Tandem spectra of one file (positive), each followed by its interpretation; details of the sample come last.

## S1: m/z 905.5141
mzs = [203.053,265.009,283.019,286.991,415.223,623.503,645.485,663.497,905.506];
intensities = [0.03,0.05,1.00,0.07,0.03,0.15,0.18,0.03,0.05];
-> Lipid PI 38:6 (C47H79O13P, [M+Na]+); chains and positions are not fixed. Estimated probability 0.98. Retention 913 s.
Peak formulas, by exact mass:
  m/z 265.009 C6H11NaO8P+
  m/z 283.019 C6H13NaO9P+
  m/z 905.506 precursor

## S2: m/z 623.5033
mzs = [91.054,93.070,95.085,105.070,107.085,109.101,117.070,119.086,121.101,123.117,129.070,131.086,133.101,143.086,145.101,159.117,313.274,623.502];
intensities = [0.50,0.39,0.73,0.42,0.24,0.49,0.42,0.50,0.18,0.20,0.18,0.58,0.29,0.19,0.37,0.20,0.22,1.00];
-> Composition C41H67O4+; not identified further. Likely class: Glycerolipids. Estimated probability 0.98. Possibly an in-source product of S1. Retention 915 s.
Peak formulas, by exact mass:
  m/z 91.054 C7H7+
  m/z 93.070 C7H9+
  m/z 95.085 C7H11+
  m/z 105.070 C8H9+
  m/z 107.085 C8H11+
  m/z 109.101 C8H13+
  m/z 117.070 C9H9+
  m/z 119.086 C9H11+
  m/z 121.101 C9H13+
  m/z 123.117 C9H15+
  m/z 129.070 C10H9+
  m/z 131.086 C10H11+
  m/z 133.101 C10H13+
  m/z 143.086 C11H11+
  m/z 145.101 C11H13+
  m/z 159.117 C12H15+
  m/z 313.274 C19H37O3+
  m/z 623.502 precursor

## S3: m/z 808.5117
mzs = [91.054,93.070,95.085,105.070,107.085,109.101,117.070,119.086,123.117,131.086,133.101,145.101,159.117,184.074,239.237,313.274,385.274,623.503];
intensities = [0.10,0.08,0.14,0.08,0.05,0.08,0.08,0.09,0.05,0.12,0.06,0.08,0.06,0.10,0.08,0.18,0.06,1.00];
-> Composition C44H75NO10P+; not identified further. Likely class: Glycerophospholipids. Estimated probability 1.00. Retention 931 s.
Peak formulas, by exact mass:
  m/z 91.054 C7H7+
  m/z 93.070 C7H9+
  m/z 95.085 C7H11+
  m/z 105.070 C8H9+
  m/z 107.085 C8H11+
  m/z 109.101 C8H13+
  m/z 117.070 C9H9+
  m/z 119.086 C9H11+
  m/z 123.117 C9H15+
  m/z 131.086 C10H11+
  m/z 133.101 C10H13+
  m/z 145.101 C11H13+
  m/z 159.117 C12H15+
  m/z 184.074 C5H15NO4P+
  m/z 239.237 C16H31O+
  m/z 313.274 C19H37O3+
  m/z 385.274 C25H37O3+

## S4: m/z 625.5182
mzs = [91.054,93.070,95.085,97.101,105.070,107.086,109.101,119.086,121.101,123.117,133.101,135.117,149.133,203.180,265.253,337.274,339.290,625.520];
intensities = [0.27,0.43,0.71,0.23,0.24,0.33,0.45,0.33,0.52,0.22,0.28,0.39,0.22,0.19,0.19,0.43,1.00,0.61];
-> Likely formula C41H70O5 ([M+H-H2O]+, ion C41H69O4+). Likely class: Glycerolipids. Estimated probability 0.98. Retention 939 s.
Peak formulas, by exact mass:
  m/z 91.054 C7H7+
  m/z 93.070 C7H9+
  m/z 95.085 C7H11+
  m/z 97.101 C7H13+
  m/z 105.070 C8H9+
  m/z 107.086 C8H11+
  m/z 109.101 C8H13+
  m/z 119.086 C9H11+
  m/z 121.101 C9H13+
  m/z 123.117 C9H15+
  m/z 133.101 C10H13+
  m/z 135.117 C10H15+
  m/z 149.133 C11H17+
  m/z 203.180 C15H23+
  m/z 265.253 C18H33O+
  m/z 337.274 C21H37O3+
  m/z 339.290 C21H39O3+
  m/z 625.520 precursor

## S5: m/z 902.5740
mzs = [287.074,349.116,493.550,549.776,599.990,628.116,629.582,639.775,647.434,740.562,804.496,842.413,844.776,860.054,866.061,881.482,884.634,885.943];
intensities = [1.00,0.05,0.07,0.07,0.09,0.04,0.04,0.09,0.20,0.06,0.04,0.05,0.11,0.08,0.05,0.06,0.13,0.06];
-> Composition C47H85NO13P+; not identified further. Another ion of the same compound would help confirm this. Estimated probability 0.95. Retention 946 s.
Peak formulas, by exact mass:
  m/z 740.562 C42H79NO7P+

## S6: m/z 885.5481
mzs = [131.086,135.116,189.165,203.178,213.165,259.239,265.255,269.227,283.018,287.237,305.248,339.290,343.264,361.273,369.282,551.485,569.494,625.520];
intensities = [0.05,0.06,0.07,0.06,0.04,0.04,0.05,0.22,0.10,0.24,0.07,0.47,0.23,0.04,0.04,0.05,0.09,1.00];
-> Likely formula C47H81O13P ([M+H]+, ion C47H82O13P+). Likely class: Glycerophospholipids. Estimated probability 0.96. Retention 947 s.
Peak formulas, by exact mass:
  m/z 131.086 C10H11+
  m/z 135.116 C10H15+
  m/z 189.165 C14H21+
  m/z 213.165 C16H21+
  m/z 269.227 C20H29+
  m/z 287.237 C20H31O+
  m/z 305.248 C20H33O2+
  m/z 339.290 C21H39O3+
  m/z 343.264 C23H35O2+
  m/z 361.273 C23H37O3+
  m/z 551.485 C38H63O2+
  m/z 569.494 C38H65O3+

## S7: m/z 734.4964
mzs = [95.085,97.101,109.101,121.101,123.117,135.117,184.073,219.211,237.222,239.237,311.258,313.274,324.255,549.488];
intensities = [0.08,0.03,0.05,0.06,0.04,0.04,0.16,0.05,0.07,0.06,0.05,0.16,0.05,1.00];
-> Lipid: PS 32:1 (C38H72NO10P, [M+H]+). Only the total of carbons and double bonds is known. Retention 951 s.
Peak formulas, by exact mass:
  m/z 95.085 C7H11+
  m/z 109.101 C8H13+
  m/z 121.101 C9H13+
  m/z 123.117 C9H15+
  m/z 135.117 C10H15+
  m/z 219.211 C16H27+
  m/z 237.222 C16H29O+
  m/z 239.237 C16H31O+
  m/z 311.258 C19H35O3+
  m/z 313.274 C19H37O3+
  m/z 549.488 C35H65O4+

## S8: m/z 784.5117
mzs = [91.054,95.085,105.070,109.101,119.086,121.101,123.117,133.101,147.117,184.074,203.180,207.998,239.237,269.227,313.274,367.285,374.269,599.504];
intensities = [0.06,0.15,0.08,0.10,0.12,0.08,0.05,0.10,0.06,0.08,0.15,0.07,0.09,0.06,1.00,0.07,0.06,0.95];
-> [M+H]+ of PS 36:4, C42H74NO10P (rule-based lipid annotation). Retention 957 s.
Peak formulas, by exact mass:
  m/z 91.054 C7H7+
  m/z 95.085 C7H11+
  m/z 105.070 C8H9+
  m/z 109.101 C8H13+
  m/z 119.086 C9H11+
  m/z 121.101 C9H13+
  m/z 123.117 C9H15+
  m/z 133.101 C10H13+
  m/z 147.117 C11H15+
  m/z 203.180 C15H23+
  m/z 239.237 C16H31O+
  m/z 269.227 C20H29+
  m/z 313.274 C19H37O3+
  m/z 367.285 C22H39O4+
  m/z 374.269 C23H36NO3+
  m/z 599.504 C39H67O4+

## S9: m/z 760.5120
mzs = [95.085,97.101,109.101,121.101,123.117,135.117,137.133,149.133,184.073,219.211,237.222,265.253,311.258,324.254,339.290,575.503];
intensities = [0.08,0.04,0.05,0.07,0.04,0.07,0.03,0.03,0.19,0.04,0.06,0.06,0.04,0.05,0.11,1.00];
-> Level 3: PS 34:2 | C40H74NO10P | [M+H]+. Only the total of carbons and double bonds is known. Retention 967 s.
Peak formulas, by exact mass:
  m/z 95.085 C7H11+
  m/z 97.101 C7H13+
  m/z 109.101 C8H13+
  m/z 121.101 C9H13+
  m/z 123.117 C9H15+
  m/z 135.117 C10H15+
  m/z 237.222 C16H29O+
  m/z 265.253 C18H33O+
  m/z 324.254 C19H34NO3+
  m/z 339.290 C21H39O3+
  m/z 575.503 C37H67O4+

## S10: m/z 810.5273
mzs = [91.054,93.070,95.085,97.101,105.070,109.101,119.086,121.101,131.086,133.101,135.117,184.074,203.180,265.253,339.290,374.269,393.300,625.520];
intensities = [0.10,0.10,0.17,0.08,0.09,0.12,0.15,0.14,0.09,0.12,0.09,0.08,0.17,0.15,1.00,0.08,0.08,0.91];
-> Level 3: PS 38:5 | C44H76NO10P | [M+H]+. Sum composition; the individual chains are not resolved. Retention 970 s.
Peak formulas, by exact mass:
  m/z 91.054 C7H7+
  m/z 93.070 C7H9+
  m/z 95.085 C7H11+
  m/z 97.101 C7H13+
  m/z 105.070 C8H9+
  m/z 109.101 C8H13+
  m/z 119.086 C9H11+
  m/z 121.101 C9H13+
  m/z 131.086 C10H11+
  m/z 133.101 C10H13+
  m/z 135.117 C10H15+
  m/z 203.180 C15H23+
  m/z 265.253 C18H33O+
  m/z 339.290 C21H39O3+
  m/z 374.269 C23H36NO3+
  m/z 393.300 C24H41O4+

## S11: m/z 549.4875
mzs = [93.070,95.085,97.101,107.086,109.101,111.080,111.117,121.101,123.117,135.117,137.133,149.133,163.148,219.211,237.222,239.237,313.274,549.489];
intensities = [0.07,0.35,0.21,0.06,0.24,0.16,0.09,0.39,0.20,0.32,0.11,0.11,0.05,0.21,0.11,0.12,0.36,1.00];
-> Composition C35H65O4+; not identified further. Likely class: Glycerolipids. Estimated probability 0.99. Retention 973 s.
Peak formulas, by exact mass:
  m/z 93.070 C7H9+
  m/z 95.085 C7H11+
  m/z 97.101 C7H13+
  m/z 107.086 C8H11+
  m/z 109.101 C8H13+
  m/z 111.080 C7H11O+
  m/z 111.117 C8H15+
  m/z 121.101 C9H13+
  m/z 123.117 C9H15+
  m/z 135.117 C10H15+
  m/z 137.133 C10H17+
  m/z 149.133 C11H17+
  m/z 163.148 C12H19+
  m/z 219.211 C16H27+
  m/z 237.222 C16H29O+
  m/z 239.237 C16H31O+
  m/z 313.274 C19H37O3+
  m/z 549.489 precursor

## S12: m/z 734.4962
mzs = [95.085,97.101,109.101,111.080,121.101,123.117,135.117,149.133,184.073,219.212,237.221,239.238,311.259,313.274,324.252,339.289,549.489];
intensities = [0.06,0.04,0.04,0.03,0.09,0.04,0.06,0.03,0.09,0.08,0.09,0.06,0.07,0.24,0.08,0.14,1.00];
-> Level 3: PS 32:1 | C38H72NO10P | [M+H]+. Retention 982 s.
Peak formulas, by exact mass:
  m/z 95.085 C7H11+
  m/z 109.101 C8H13+
  m/z 121.101 C9H13+
  m/z 123.117 C9H15+
  m/z 135.117 C10H15+
  m/z 219.212 C16H27+
  m/z 237.221 C16H29O+
  m/z 239.238 C16H31O+
  m/z 311.259 C19H35O3+
  m/z 313.274 C19H37O3+
  m/z 324.252 C19H34NO3+
  m/z 339.289 C21H39O3+
  m/z 549.489 C35H65O4+

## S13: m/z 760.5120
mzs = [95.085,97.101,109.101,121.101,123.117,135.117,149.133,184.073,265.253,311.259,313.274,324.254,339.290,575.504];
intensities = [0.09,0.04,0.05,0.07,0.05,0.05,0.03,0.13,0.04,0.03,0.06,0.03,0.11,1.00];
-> Lipid: PS 34:2 (C40H74NO10P, [M+H]+). Only the total of carbons and double bonds is known. Retention 997 s.
Peak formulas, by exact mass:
  m/z 95.085 C7H11+
  m/z 97.101 C7H13+
  m/z 109.101 C8H13+
  m/z 121.101 C9H13+
  m/z 123.117 C9H15+
  m/z 135.117 C10H15+
  m/z 265.253 C18H33O+
  m/z 313.274 C19H37O3+
  m/z 339.290 C21H39O3+
  m/z 575.504 C37H67O4+

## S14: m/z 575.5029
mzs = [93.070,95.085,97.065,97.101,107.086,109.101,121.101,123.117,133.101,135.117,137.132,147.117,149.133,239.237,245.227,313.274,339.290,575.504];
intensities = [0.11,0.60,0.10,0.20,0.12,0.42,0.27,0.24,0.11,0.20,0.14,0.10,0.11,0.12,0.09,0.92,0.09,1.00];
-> Composition C37H67O4+; not identified further. Likely class: Glycerolipids. Estimated probability 0.99. May be an in-source fragment of S13. Retention 998 s.
Peak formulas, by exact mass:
  m/z 93.070 C7H9+
  m/z 95.085 C7H11+
  m/z 97.065 C6H9O+
  m/z 97.101 C7H13+
  m/z 107.086 C8H11+
  m/z 109.101 C8H13+
  m/z 121.101 C9H13+
  m/z 123.117 C9H15+
  m/z 133.101 C10H13+
  m/z 135.117 C10H15+
  m/z 137.132 C10H17+
  m/z 147.117 C11H15+
  m/z 149.133 C11H17+
  m/z 239.237 C16H31O+
  m/z 245.227 C18H29+
  m/z 313.274 C19H37O3+
  m/z 339.290 C21H39O3+
  m/z 575.504 precursor

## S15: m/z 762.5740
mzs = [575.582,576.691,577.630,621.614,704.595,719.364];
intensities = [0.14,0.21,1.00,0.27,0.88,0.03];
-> Unknown. Retention 1002 s.

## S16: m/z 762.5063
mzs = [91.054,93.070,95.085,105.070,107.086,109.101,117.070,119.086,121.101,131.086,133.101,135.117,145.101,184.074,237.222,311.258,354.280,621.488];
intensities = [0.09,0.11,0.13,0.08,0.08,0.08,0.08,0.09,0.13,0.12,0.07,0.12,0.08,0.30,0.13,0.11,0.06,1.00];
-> Composition C43H73NO8P+; not identified further. Likely class: Glycerophospholipids. Estimated probability 1.00. Retention 1038 s.
Peak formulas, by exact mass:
  m/z 91.054 C7H7+
  m/z 93.070 C7H9+
  m/z 95.085 C7H11+
  m/z 105.070 C8H9+
  m/z 107.086 C8H11+
  m/z 109.101 C8H13+
  m/z 117.070 C9H9+
  m/z 119.086 C9H11+
  m/z 121.101 C9H13+
  m/z 131.086 C10H11+
  m/z 133.101 C10H13+
  m/z 135.117 C10H15+
  m/z 145.101 C11H13+
  m/z 184.074 C5H15NO4P+
  m/z 237.222 C16H29O+
  m/z 311.258 C19H35O3+
  m/z 354.280 C24H36NO+
  m/z 621.488 C41H65O4+

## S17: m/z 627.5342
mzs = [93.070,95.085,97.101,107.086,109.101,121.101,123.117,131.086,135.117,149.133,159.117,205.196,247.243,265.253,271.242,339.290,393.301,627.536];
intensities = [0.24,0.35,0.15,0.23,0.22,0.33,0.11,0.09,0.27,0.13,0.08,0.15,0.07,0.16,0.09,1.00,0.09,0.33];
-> Likely formula C41H72O5 ([M+H-H2O]+, ion C41H71O4+). Likely class: Glycerolipids. Estimated probability 0.95. Retention 1039 s.
Peak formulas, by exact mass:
  m/z 93.070 C7H9+
  m/z 95.085 C7H11+
  m/z 97.101 C7H13+
  m/z 107.086 C8H11+
  m/z 109.101 C8H13+
  m/z 121.101 C9H13+
  m/z 123.117 C9H15+
  m/z 131.086 C10H11+
  m/z 135.117 C10H15+
  m/z 149.133 C11H17+
  m/z 159.117 C12H15+
  m/z 205.196 C15H25+
  m/z 247.243 C18H31+
  m/z 265.253 C18H33O+
  m/z 271.242 C20H31+
  m/z 339.290 C21H39O3+
  m/z 393.301 C24H41O4+
  m/z 627.536 precursor

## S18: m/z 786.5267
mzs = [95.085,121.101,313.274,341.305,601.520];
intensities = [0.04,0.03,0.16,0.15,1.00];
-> phosphatidylserine; PS 36:3; C42H76NO10P; [M+H]+. Retention 1048 s.
Peak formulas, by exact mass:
  m/z 313.274 C19H37O3+
  m/z 341.305 C21H41O3+
  m/z 601.520 C39H69O4+

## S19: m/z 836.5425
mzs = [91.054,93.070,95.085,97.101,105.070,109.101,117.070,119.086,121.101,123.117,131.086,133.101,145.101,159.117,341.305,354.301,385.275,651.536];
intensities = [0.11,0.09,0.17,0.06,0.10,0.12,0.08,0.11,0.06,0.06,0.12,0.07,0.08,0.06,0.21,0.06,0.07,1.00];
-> PS 40:6, C46H78NO10P, [M+H]+; phosphatidylserine by its class-specific fragments. Retention 1061 s.
Peak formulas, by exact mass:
  m/z 91.054 C7H7+
  m/z 93.070 C7H9+
  m/z 95.085 C7H11+
  m/z 97.101 C7H13+
  m/z 105.070 C8H9+
  m/z 109.101 C8H13+
  m/z 117.070 C9H9+
  m/z 119.086 C9H11+
  m/z 121.101 C9H13+
  m/z 123.117 C9H15+
  m/z 131.086 C10H11+
  m/z 133.101 C10H13+
  m/z 145.101 C11H13+
  m/z 159.117 C12H15+
  m/z 341.305 C21H41O3+
  m/z 354.301 C21H40NO3+
  m/z 385.275 C25H37O3+
  m/z 651.536 C43H71O4+

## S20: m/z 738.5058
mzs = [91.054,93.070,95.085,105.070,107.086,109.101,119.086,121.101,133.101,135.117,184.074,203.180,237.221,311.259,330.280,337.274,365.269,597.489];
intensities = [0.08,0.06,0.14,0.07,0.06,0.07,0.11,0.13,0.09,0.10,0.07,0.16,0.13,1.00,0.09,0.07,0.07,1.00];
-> Composition C41H73NO8P+; not identified further. Likely class: Glycerophospholipids. Estimated probability 1.00. Retention 1066 s.
Peak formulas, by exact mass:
  m/z 91.054 C7H7+
  m/z 93.070 C7H9+
  m/z 95.085 C7H11+
  m/z 105.070 C8H9+
  m/z 107.086 C8H11+
  m/z 109.101 C8H13+
  m/z 119.086 C9H11+
  m/z 121.101 C9H13+
  m/z 133.101 C10H13+
  m/z 135.117 C10H15+
  m/z 184.074 C5H15NO4P+
  m/z 203.180 C15H23+
  m/z 237.221 C16H29O+
  m/z 311.259 C19H35O3+
  m/z 330.280 C22H36NO+
  m/z 337.274 C21H37O3+
  m/z 365.269 C22H37O4+
  m/z 597.489 C39H65O4+

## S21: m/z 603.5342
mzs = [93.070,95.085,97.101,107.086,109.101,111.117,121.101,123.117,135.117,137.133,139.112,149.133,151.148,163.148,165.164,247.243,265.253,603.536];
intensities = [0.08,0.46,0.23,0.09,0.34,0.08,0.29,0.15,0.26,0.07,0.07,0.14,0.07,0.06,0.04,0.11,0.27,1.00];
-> Likely formula C39H72O5 ([M+H-H2O]+, ion C39H71O4+). Likely class: Glycerolipids. Estimated probability 0.96. Retention 1072 s.
Peak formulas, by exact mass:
  m/z 93.070 C7H9+
  m/z 95.085 C7H11+
  m/z 97.101 C7H13+
  m/z 107.086 C8H11+
  m/z 109.101 C8H13+
  m/z 111.117 C8H15+
  m/z 121.101 C9H13+
  m/z 123.117 C9H15+
  m/z 135.117 C10H15+
  m/z 137.133 C10H17+
  m/z 139.112 C9H15O+
  m/z 149.133 C11H17+
  m/z 151.148 C11H19+
  m/z 163.148 C12H19+
  m/z 165.164 C12H21+
  m/z 247.243 C18H31+
  m/z 265.253 C18H33O+
  m/z 603.536 precursor

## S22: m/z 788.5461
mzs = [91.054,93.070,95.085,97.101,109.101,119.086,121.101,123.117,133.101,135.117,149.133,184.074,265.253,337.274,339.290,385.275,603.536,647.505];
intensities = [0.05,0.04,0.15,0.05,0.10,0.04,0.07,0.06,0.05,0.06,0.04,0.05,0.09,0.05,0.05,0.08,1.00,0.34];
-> Lipid: PS 36:2 (C42H78NO10P, [M+H]+). Only the total of carbons and double bonds is known. Retention 1091 s.
Peak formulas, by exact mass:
  m/z 91.054 C7H7+
  m/z 93.070 C7H9+
  m/z 95.085 C7H11+
  m/z 97.101 C7H13+
  m/z 109.101 C8H13+
  m/z 119.086 C9H11+
  m/z 121.101 C9H13+
  m/z 123.117 C9H15+
  m/z 133.101 C10H13+
  m/z 135.117 C10H15+
  m/z 149.133 C11H17+
  m/z 265.253 C18H33O+
  m/z 337.274 C21H37O3+
  m/z 339.290 C21H39O3+
  m/z 385.275 C25H37O3+
  m/z 603.536 C39H71O4+
  m/z 647.505 C39H70NO4P+•

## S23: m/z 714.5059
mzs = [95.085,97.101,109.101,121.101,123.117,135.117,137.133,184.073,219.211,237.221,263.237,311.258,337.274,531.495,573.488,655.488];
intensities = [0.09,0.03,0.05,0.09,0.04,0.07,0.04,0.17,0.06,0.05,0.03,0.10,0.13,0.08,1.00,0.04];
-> Composition C39H73NO8P+; not identified further. Likely class: Glycerophospholipids. Estimated probability 1.00. Retention 1111 s.
Peak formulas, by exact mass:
  m/z 95.085 C7H11+
  m/z 109.101 C8H13+
  m/z 121.101 C9H13+
  m/z 123.117 C9H15+
  m/z 135.117 C10H15+
  m/z 137.133 C10H17+
  m/z 184.073 C5H15NO4P+
  m/z 219.211 C16H27+
  m/z 237.221 C16H29O+
  m/z 311.258 C19H35O3+
  m/z 337.274 C21H37O3+
  m/z 573.488 C37H65O4+

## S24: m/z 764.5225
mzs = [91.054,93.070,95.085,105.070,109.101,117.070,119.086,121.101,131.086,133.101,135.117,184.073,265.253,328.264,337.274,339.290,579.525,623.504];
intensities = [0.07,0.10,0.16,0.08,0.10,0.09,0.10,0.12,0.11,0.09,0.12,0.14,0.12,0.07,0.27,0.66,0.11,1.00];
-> Composition C43H75NO8P+; not identified further. Likely class: Glycerophospholipids. Estimated probability 1.00. Retention 1111 s.
Peak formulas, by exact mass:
  m/z 91.054 C7H7+
  m/z 93.070 C7H9+
  m/z 95.085 C7H11+
  m/z 105.070 C8H9+
  m/z 109.101 C8H13+
  m/z 117.070 C9H9+
  m/z 119.086 C9H11+
  m/z 121.101 C9H13+
  m/z 131.086 C10H11+
  m/z 133.101 C10H13+
  m/z 135.117 C10H15+
  m/z 184.073 C5H15NO4P+
  m/z 265.253 C18H33O+
  m/z 328.264 C22H34NO+
  m/z 337.274 C21H37O3+
  m/z 339.290 C21H39O3+
  m/z 623.504 C41H67O4+

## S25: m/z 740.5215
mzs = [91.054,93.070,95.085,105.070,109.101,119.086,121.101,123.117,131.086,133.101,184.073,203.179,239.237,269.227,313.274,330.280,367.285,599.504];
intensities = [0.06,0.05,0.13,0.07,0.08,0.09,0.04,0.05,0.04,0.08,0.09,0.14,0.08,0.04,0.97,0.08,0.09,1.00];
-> Composition C41H75NO8P+; not identified further. Likely class: Glycerophospholipids. Estimated probability 1.00. Retention 1183 s.
Peak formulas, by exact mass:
  m/z 91.054 C7H7+
  m/z 93.070 C7H9+
  m/z 95.085 C7H11+
  m/z 105.070 C8H9+
  m/z 109.101 C8H13+
  m/z 119.086 C9H11+
  m/z 121.101 C9H13+
  m/z 123.117 C9H15+
  m/z 131.086 C10H11+
  m/z 133.101 C10H13+
  m/z 184.073 C5H15NO4P+
  m/z 203.179 C15H23+
  m/z 239.237 C16H31O+
  m/z 269.227 C20H29+
  m/z 313.274 C19H37O3+
  m/z 330.280 C22H36NO+
  m/z 367.285 C22H39O4+
  m/z 599.504 C39H67O4+

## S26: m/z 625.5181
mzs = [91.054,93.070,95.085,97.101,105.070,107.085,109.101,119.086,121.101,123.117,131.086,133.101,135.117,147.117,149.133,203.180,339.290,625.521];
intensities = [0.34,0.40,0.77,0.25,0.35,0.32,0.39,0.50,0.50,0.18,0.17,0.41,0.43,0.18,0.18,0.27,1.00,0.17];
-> Composition C41H69O4+; not identified further. Likely class: Glycerolipids. Estimated probability 0.98. Retention 1188 s.
Peak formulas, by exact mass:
  m/z 91.054 C7H7+
  m/z 93.070 C7H9+
  m/z 95.085 C7H11+
  m/z 97.101 C7H13+
  m/z 105.070 C8H9+
  m/z 107.085 C8H11+
  m/z 109.101 C8H13+
  m/z 119.086 C9H11+
  m/z 121.101 C9H13+
  m/z 123.117 C9H15+
  m/z 131.086 C10H11+
  m/z 133.101 C10H13+
  m/z 135.117 C10H15+
  m/z 147.117 C11H15+
  m/z 149.133 C11H17+
  m/z 203.180 C15H23+
  m/z 339.290 C21H39O3+
  m/z 625.521 precursor

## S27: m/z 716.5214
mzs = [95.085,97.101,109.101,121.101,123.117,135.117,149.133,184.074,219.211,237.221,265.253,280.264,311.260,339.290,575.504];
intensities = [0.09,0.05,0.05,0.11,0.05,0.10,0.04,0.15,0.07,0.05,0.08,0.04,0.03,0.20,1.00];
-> Composition C39H75NO8P+; not identified further. Likely class: Glycerophospholipids. Estimated probability 1.00. Retention 1193 s.
Peak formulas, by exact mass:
  m/z 95.085 C7H11+
  m/z 97.101 C7H13+
  m/z 109.101 C8H13+
  m/z 121.101 C9H13+
  m/z 123.117 C9H15+
  m/z 135.117 C10H15+
  m/z 149.133 C11H17+
  m/z 184.074 C5H15NO4P+
  m/z 219.211 C16H27+
  m/z 237.221 C16H29O+
  m/z 265.253 C18H33O+
  m/z 339.290 C21H39O3+
  m/z 575.504 C37H67O4+

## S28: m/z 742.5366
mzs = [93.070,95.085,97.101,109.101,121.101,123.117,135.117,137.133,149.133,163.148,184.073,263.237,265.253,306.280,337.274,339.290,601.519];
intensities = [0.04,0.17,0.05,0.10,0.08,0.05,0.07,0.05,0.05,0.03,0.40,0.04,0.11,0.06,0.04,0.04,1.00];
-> Composition C41H77NO8P+; not identified further. Likely class: Glycerophospholipids. Estimated probability 1.00. Retention 1201 s.
Peak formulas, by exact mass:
  m/z 95.085 C7H11+
  m/z 97.101 C7H13+
  m/z 109.101 C8H13+
  m/z 121.101 C9H13+
  m/z 123.117 C9H15+
  m/z 135.117 C10H15+
  m/z 137.133 C10H17+
  m/z 149.133 C11H17+
  m/z 184.073 C5H15NO4P+
  m/z 263.237 C18H31O+
  m/z 265.253 C18H33O+
  m/z 306.280 C20H36NO+
  m/z 337.274 C21H37O3+
  m/z 339.290 C21H39O3+
  m/z 601.519 C39H69O4+

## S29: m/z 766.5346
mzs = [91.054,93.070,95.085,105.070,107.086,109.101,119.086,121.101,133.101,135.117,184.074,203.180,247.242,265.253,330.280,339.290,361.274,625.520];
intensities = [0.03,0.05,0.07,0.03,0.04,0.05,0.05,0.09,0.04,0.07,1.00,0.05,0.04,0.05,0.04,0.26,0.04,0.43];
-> Composition C43H77NO8P+; not identified further. Likely class: Glycerophospholipids. Estimated probability 1.00. Retention 1211 s.
Peak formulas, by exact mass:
  m/z 93.070 C7H9+
  m/z 95.085 C7H11+
  m/z 109.101 C8H13+
  m/z 119.086 C9H11+
  m/z 121.101 C9H13+
  m/z 133.101 C10H13+
  m/z 135.117 C10H15+
  m/z 184.074 C5H15NO4P+
  m/z 203.180 C15H23+
  m/z 247.242 C18H31+
  m/z 265.253 C18H33O+
  m/z 330.280 C22H36NO+
  m/z 339.290 C21H39O3+
  m/z 361.274 C23H37O3+
  m/z 625.520 C41H69O4+

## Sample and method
Source: Homo sapiens
Mass spectrometer: LTQ Orbitrap Velos
This injection: treatment: vehicle (DMSO); material: cultured cells (lipid extract); method: positive ion mode lipidomics, LC-MS/MS; time: 72 h; strain: Huh7 cell line
Title: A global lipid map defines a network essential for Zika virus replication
